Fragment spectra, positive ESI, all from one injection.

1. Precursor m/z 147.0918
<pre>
65.041 (I=7)
77.040 (I=11) "C6H5+ phenyl"
78.035 (I=9)
104.050 (I=18) "C7H6N+ (C2H5N lost)"
105.057 (I=6)
106.064 (I=6) "C7H8N+ (C2H3N lost)"
131.060 (I=50) "C8H7N2+ (CH4 lost)"
132.068 (I=66) "C8H8N2+•"
145.077 (I=12)
147.090 (I=100)
</pre>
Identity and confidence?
[M+H]+ of Dimethylbenzimidazole (C9H10N2); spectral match. [nH]1cnc2cc(C)c(C)cc12. Belongs to Organoheterocyclic compounds / Benzimidazoles. RT = 2.1 min

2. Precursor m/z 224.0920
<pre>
77.040 (I=26)
79.056 (I=26)
91.055 (I=41) "C7H7+ (C4H7NO4 lost)"
103.055 (I=44) "C8H7+ (C3H7NO4 lost)"
105.070 (I=58) "C8H9+ (C3H5NO4 lost)"
115.055 (I=18) "C9H7+ (C2H7NO4 lost)"
117.058 (I=56) "C8H7N+•"
130.065 (I=76) "C9H8N+ (C2H6O4 lost)"
132.081 (I=100) "C9H10N+ (C2H4O4 lost)"
178.087 (I=47) "C10H12NO2+ (CH2O2 lost)"
</pre>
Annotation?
Ion formula C11H14NO4+; adduct and structure open. Class: Carboxylic acids and derivatives. Estimated probability 1.00. RT = 2.1 min

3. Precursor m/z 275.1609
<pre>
55.057 (I=10)
56.052 (I=9)
70.066 (I=6) "C4H8N+"
72.082 (I=7)
84.081 (I=57) "C5H10N+ (C7H13NO5 lost)"
130.086 (I=100) "C6H12NO2+ (C6H11NO3 lost)"
145.077 (I=22) "C9H9N2+ (C3H14O5 lost)"
172.084 (I=19)
202.056 (I=5)
231.119 (I=6)
</pre>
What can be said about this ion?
Likely formula C12H22N2O5 ([M+H]+, ion C12H23N2O5+). Class: Carboxylic acids and derivatives. Estimated probability 0.95. RT = 2.1 min

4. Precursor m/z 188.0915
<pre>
56.052 (I=22)
58.066 (I=5) "C3H8N+ (C5H6O4 lost)"
68.051 (I=5)
70.065 (I=36) "C4H8N+ (C4H6O4 lost)"
74.023 (I=7) "C2H4NO2+ (C6H10O2 lost)"
84.044 (I=100) "C4H6NO+ (C4H8O3 lost)"
100.075 (I=7) "C5H10NO+ (C3H4O3 lost)"
124.053 (I=6)
124.074 (I=6)
142.083 (I=25)
</pre>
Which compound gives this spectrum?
Likely formula C8H13NO4 ([M+H]+, ion C8H14NO4+). Class: Carboxylic acids and derivatives. Estimated probability 0.96. RT = 2.1 min

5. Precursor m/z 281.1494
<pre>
77.039 (I=4) "C6H5+"
91.055 (I=48) "C7H7+ (C7H14N2O4 lost)"
103.055 (I=10) "C8H7+ (C6H14N2O4 lost)"
119.049 (I=24) "C8H7O+ (C6H14N2O3 lost)"
120.081 (I=33) "C8H10N+ (C6H11NO4 lost)"
121.061 (I=4) "C3H9N2O3+ (C11H12O lost)"
136.075 (I=100) "C8H10NO+ (C6H11NO3 lost)"
162.041 (I=7)
195.113 (I=5) "C10H15N2O2+ (C4H6O2 lost)"
281.151 (I=13) "C14H21N2O4+ (precursor)"
</pre>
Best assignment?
[M+H]+ of C14H20N2O4: Tyrosyl-Valine, CC(C)C(NC(=O)C(N)Cc1ccc(O)cc1)C(=O)O, or an isomer much like it. Class: Carboxylic acids and derivatives. Estimated probability 0.94. RT = 2.1 min.
Chance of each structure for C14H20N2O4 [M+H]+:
94% Tyrosyl-Valine, CC(C)C(NC(=O)C(N)Cc1ccc(O)cc1)C(=O)O
6% other

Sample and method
Source given for the study: vinegar
Mass spectrometer: Agilent 5977B,  TripleTOF5600
Material: commercial vinegar
Study: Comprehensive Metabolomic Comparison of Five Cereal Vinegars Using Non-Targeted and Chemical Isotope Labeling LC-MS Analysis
Tags: GC-MS, LC-MS
Accession: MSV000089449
